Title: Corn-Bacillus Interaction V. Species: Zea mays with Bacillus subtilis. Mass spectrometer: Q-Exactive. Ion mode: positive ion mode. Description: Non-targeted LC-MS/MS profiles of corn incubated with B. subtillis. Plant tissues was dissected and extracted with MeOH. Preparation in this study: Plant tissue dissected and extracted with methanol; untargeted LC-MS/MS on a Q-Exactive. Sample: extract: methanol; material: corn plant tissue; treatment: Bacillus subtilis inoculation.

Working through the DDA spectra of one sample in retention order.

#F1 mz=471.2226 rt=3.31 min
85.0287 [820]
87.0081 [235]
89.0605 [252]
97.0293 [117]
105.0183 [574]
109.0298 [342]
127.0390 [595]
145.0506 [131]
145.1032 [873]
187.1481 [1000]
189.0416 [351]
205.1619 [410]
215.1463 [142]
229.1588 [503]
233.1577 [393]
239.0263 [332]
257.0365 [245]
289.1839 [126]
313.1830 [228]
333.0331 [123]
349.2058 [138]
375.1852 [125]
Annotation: C23H35O10+; most likely C23H34O10 as [M+H]+. No structure assigned. (p = 0.91).
Peaks:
- 85.0287 C4H5O2+
- 87.0081 C3H3O3+
- 89.0605 C4H9O2+
- 97.0293 C5H5O2+
- 105.0183 C3H5O4+
- 127.0390 C6H7O3+
- 187.1481 C14H19+
- 229.1588 C16H21O+

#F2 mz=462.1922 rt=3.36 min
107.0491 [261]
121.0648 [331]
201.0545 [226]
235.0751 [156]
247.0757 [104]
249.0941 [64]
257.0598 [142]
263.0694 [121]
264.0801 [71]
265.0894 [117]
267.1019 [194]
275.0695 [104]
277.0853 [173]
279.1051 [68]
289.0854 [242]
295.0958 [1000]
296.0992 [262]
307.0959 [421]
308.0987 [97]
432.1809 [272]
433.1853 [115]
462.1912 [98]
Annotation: C27H28NO6+; most likely C27H27NO6 as [M+H]+. No structure assigned. Class: 2-arylbenzofuran flavonoids. (p = 0.91).
Structure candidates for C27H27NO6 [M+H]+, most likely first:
- COc1cc(C=CC(=O)NCCc2ccc(O)cc2)cc2c1OC(c1ccc(O)cc1)C2CO (in silico) 15%
- none of these 85%
Peaks:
- 107.0491 C7H7O+
- 121.0648 C8H9O+
- 201.0545 C12H9O3+
- 235.0751 C16H11O2+
- 247.0757 C17H11O2+
- 263.0694 C17H11O3+
- 265.0894 C20H11N+•
- 267.1019 C17H15O3+
- 275.0695 C18H11O3+
- 277.0853 C18H13O3+
- 289.0854 C19H13O3+
- 295.0958 C18H15O4+
- 307.0959 C19H15O4+
- 432.1809 C26H26NO5+ loss of CH2O
- 462.1912 C27H28NO6+ (precursor)

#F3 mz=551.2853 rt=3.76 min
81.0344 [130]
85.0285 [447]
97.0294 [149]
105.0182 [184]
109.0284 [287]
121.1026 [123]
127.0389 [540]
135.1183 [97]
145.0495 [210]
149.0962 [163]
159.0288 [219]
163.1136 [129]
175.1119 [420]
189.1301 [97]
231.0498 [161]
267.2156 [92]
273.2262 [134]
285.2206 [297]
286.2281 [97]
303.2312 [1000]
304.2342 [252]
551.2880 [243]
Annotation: C29H43O10+; most likely C29H42O10 as [M+H]+. No structure assigned. (p = 0.93).
Peaks:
- 81.0344 C5H5O+
- 85.0285 C4H5O2+
- 97.0294 C5H5O2+
- 105.0182 C3H5O4+
- 109.0284 C6H5O2+
- 127.0389 C6H7O3+
- 145.0495 C6H9O4+
- 149.0962 C10H13O+
- 159.0288 C6H7O5+
- 175.1119 C12H15O+
- 231.0498 C9H11O7+
- 285.2206 C20H29O+
- 303.2312 C20H31O2+
- 551.2880 C29H43O10+ (precursor)

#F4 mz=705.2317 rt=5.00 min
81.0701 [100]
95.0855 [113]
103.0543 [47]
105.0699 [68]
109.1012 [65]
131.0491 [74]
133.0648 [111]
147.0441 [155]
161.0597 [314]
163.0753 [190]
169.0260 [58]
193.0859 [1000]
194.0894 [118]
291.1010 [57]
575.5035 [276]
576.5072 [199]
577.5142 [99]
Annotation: C39H38NaO11+; most likely C39H38O11 as [M+Na]+. No structure assigned. (p = 0.93).
Peaks:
- 81.0701 C6H9+
- 95.0855 C7H11+
- 103.0543 C8H7+
- 105.0699 C8H9+
- 109.1012 C8H13+
- 131.0491 C9H7O+
- 133.0648 C9H9O+
- 147.0441 C9H7O2+
- 161.0597 C10H9O2+
- 163.0753 C10H11O2+
- 169.0260 C9H6NaO2+
- 193.0859 C11H13O3+
- 291.1010 C19H15O3+

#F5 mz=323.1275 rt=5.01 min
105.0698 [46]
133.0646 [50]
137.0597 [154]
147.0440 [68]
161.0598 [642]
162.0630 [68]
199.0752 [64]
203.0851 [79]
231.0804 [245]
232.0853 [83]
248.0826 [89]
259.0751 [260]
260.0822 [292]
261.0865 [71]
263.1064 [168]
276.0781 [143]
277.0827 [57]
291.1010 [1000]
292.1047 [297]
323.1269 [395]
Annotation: The ion is C20H19O4+. (p = 1.00).
Peaks:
- 105.0698 C8H9+
- 133.0646 C9H9O+
- 137.0597 C8H9O2+
- 147.0440 C9H7O2+
- 161.0598 C10H9O2+
- 199.0752 C13H11O2+
- 203.0851 C16H11+
- 231.0804 C17H11O+ loss of C3H8O3
- 259.0751 C18H11O2+ loss of C2H8O2
- 260.0822 C18H12O2+•
- 263.1064 C18H15O2+ loss of C2H4O2
- 276.0781 C18H12O3+•
- 291.1010 C19H15O3+ loss of CH4O
- 323.1269 C20H19O4+ (precursor)

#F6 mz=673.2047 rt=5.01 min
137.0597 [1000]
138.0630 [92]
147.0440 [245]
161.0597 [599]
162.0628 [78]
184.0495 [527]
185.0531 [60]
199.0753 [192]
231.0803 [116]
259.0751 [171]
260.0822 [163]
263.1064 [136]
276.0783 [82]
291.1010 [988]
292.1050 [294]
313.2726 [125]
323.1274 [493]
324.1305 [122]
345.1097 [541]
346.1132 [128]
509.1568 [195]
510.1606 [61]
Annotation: C38H34NaO10+; most likely C38H34O10 as [M+Na]+. No structure assigned. (p = 0.98).
Structure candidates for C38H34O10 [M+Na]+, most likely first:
- COc1cc(C2Oc3c(OC)cc(C=CCOC(=O)C=Cc4ccc(O)cc4)cc3C2COC(=O)C=Cc2ccc(O)cc2)ccc1O (in silico) 11%
- COc1cc(C2Oc3c(ccc(C=CCOC(=O)C=Cc4ccc(O)cc4)c3OC)C2COC(=O)C=Cc2ccc(O)cc2)ccc1O (in silico) 3%
- none of these 86%
Peaks:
- 137.0597 C8H9O2+
- 147.0440 C9H7O2+
- 161.0597 C10H9O2+
- 184.0495 C10H9NaO2+•
- 199.0753 C13H11O2+
- 231.0803 C17H11O+
- 259.0751 C18H11O2+
- 263.1064 C18H15O2+
- 291.1010 C19H15O3+
- 323.1274 C20H19O4+
- 345.1097 C20H18NaO4+

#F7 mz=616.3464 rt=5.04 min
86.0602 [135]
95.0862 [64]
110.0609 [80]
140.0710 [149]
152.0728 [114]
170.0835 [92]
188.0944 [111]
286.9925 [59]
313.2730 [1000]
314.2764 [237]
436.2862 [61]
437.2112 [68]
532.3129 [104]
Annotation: C27H55NO12P+; most likely C27H54NO12P as [M+H]+. No structure assigned. Class: Glycerophospholipids. (p = 0.95).
Peaks:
- 86.0602 C4H8NO+
- 95.0862 C7H11+
- 110.0609 C6H8NO+
- 140.0710 C7H10NO2+
- 313.2730 C19H37O3+

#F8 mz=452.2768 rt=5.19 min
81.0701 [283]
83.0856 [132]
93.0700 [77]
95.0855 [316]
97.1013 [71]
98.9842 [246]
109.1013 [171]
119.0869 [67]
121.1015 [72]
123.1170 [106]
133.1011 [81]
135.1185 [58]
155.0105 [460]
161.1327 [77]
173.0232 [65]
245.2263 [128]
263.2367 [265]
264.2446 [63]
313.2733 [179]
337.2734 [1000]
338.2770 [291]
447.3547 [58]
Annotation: The ion is C21H43NO7P+. (p = 0.99).
Peaks:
- 81.0701 C6H9+
- 83.0856 C6H11+
- 93.0700 C7H9+
- 95.0855 C7H11+
- 97.1013 C7H13+
- 98.9842 H4O4P+
- 109.1013 C8H13+
- 121.1015 C9H13+
- 123.1170 C9H15+
- 133.1011 C10H13+
- 155.0105 C3H8O5P+
- 161.1327 C12H17+
- 245.2263 C18H29+
- 263.2367 C18H31O+
- 313.2733 C19H37O3+

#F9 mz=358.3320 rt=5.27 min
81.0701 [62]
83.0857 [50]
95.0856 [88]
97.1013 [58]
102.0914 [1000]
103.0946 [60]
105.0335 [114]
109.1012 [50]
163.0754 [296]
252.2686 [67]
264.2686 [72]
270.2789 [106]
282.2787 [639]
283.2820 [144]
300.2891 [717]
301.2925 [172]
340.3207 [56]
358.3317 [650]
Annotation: C21H44NO3+; most likely C21H43NO3 as [M+H]+. No structure assigned. (p = 0.78).
Peaks:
- 81.0701 C6H9+
- 83.0857 C6H11+
- 95.0856 C7H11+
- 97.1013 C7H13+
- 102.0914 C5H12NO+
- 109.1012 C8H13+
- 252.2686 C17H34N+
- 264.2686 C18H34N+ loss of C3H10O3
- 270.2789 C17H36NO+ loss of C4H8O2
- 282.2787 C18H36NO+ loss of C3H8O2
- 300.2891 C18H38NO2+ loss of C3H6O
- 340.3207 C21H42NO2+ loss of H2O
- 358.3317 C21H44NO3+ (precursor)

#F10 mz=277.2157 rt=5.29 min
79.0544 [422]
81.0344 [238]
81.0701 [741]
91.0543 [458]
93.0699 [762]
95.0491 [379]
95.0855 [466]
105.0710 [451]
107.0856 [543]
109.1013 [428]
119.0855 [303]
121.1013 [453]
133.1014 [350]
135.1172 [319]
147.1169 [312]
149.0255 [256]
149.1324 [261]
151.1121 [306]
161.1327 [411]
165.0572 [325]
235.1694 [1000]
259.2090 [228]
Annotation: C18H28O2, [M+H]+: FA 18:4 or an isomer (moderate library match).
Peaks:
- 79.0544 C6H7+
- 81.0701 C6H9+
- 91.0543 C7H7+
- 93.0699 C7H9+
- 95.0855 C7H11+
- 107.0856 C8H11+
- 109.1013 C8H13+
- 119.0855 C9H11+
- 121.1013 C9H13+
- 133.1014 C10H13+
- 135.1172 C10H15+
- 147.1169 C11H15+
- 149.1324 C11H17+
- 151.1121 C10H15O+
- 161.1327 C12H17+
- 235.1694 C15H23O2+ loss of C3H6

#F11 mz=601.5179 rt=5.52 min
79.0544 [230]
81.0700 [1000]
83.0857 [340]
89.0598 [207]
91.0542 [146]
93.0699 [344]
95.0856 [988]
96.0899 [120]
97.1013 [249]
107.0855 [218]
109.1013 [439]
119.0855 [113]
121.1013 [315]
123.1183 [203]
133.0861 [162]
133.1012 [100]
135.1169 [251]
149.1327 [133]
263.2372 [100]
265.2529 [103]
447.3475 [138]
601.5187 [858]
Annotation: C39H69O4+; most likely C39H70O5 as [M+H-H2O]+. No structure assigned. (p = 0.93).
Peaks:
- 79.0544 C6H7+
- 81.0700 C6H9+
- 83.0857 C6H11+
- 91.0542 C7H7+
- 93.0699 C7H9+
- 95.0856 C7H11+
- 97.1013 C7H13+
- 107.0855 C8H11+
- 109.1013 C8H13+
- 119.0855 C9H11+
- 121.1013 C9H13+
- 133.1012 C10H13+
- 135.1169 C10H15+
- 149.1327 C11H17+
- 263.2372 C18H31O+
- 265.2529 C18H33O+
- 447.3475 C28H47O4+
- 601.5187 C39H69O4+ (precursor)

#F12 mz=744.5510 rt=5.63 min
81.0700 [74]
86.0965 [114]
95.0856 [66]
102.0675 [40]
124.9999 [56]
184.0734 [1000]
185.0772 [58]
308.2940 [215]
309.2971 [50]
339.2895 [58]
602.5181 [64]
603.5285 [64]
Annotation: The ion is C41H79NO8P+. (p = 0.99).
Peaks:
- 81.0700 C6H9+
- 86.0965 C5H12N+
- 95.0856 C7H11+
- 124.9999 C2H6O4P+
- 184.0734 C5H15NO4P+
- 308.2940 C20H38NO+
- 339.2895 C21H39O3+

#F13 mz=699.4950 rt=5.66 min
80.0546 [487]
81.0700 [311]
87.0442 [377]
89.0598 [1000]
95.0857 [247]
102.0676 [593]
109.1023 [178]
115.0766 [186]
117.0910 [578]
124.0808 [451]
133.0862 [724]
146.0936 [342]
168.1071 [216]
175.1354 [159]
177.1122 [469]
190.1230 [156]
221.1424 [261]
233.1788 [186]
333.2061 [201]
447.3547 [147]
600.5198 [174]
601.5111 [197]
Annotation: The ion is C39H72O8P+. This ion alone may not settle the call. (p = 0.93).
Peaks:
- 81.0700 C6H9+
- 87.0442 C4H7O2+
- 95.0857 C7H11+
- 117.0910 C6H13O2+
- 333.2061 C20H29O4+

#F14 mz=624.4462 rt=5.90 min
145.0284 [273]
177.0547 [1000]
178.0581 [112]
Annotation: C35H62NO8+; most likely C35H58O8 as [M+NH4]+. No structure assigned. (p = 0.96).
Structure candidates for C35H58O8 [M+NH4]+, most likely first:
- COc1cc(C=CC(=O)OCC(O)COC(=O)CCCCCCCCCCCCCCCCCCCCCO)ccc1O (in silico) 11%
- COc1cc(C=CC(=O)OCCCCCCCCCCCCCCCCCCCCCC(=O)OCC(O)CO)ccc1O (in silico) 5%
- none of these 84%
Peaks:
- 145.0284 C9H5O2+
- 177.0547 C10H9O3+

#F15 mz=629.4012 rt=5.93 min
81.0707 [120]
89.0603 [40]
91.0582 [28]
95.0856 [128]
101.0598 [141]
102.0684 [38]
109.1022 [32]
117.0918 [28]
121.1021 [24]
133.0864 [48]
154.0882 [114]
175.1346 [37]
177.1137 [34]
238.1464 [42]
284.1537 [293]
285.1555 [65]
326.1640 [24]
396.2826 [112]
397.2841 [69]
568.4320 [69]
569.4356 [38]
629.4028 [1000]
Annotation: C35H58NaO8+; most likely C35H58O8 as [M+Na]+. No structure assigned. Class: Cinnamic acids and derivatives. This ion alone may not settle the call. (p = 0.93).
Peaks:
- 81.0707 C6H9+
- 95.0856 C7H11+
- 101.0598 C5H9O2+
- 109.1022 C8H13+
- 117.0918 C6H13O2+
- 121.1021 C9H13+
- 629.4028 C35H58NaO8+ (precursor)

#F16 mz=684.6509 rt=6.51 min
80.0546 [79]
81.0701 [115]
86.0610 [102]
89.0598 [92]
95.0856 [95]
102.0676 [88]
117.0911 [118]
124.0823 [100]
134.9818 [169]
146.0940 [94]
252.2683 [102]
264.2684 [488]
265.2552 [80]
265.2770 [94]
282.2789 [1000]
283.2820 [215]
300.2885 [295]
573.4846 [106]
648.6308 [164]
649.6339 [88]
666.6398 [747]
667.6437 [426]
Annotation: The ion is C42H86NO5+. (p = 1.00).
Peaks:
- 81.0701 C6H9+
- 86.0610 C4H8NO+
- 95.0856 C7H11+
- 117.0911 C6H13O2+
- 252.2683 C17H34N+
- 264.2684 C18H34N+
- 282.2789 C18H36NO+
- 300.2885 C18H38NO2+
- 648.6308 C42H82NO3+ loss of 2 H2O
- 666.6398 C42H84NO4+ loss of H2O

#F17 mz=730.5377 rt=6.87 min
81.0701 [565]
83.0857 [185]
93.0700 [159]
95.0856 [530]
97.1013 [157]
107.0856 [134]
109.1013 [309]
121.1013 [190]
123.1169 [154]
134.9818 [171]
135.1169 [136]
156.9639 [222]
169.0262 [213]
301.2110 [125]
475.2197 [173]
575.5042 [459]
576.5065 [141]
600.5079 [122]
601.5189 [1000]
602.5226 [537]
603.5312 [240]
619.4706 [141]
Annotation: The ion is C40H77NO8P+. (p = 0.94).
Peaks:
- 81.0701 C6H9+
- 83.0857 C6H11+
- 93.0700 C7H9+
- 95.0856 C7H11+
- 97.1013 C7H13+
- 107.0856 C8H11+
- 109.1013 C8H13+
- 121.1013 C9H13+
- 123.1169 C9H15+
- 135.1169 C10H15+
- 169.0262 C4H10O5P+
- 575.5042 C37H67O4+
- 601.5189 C39H69O4+
- 619.4706 C34H68O7P+
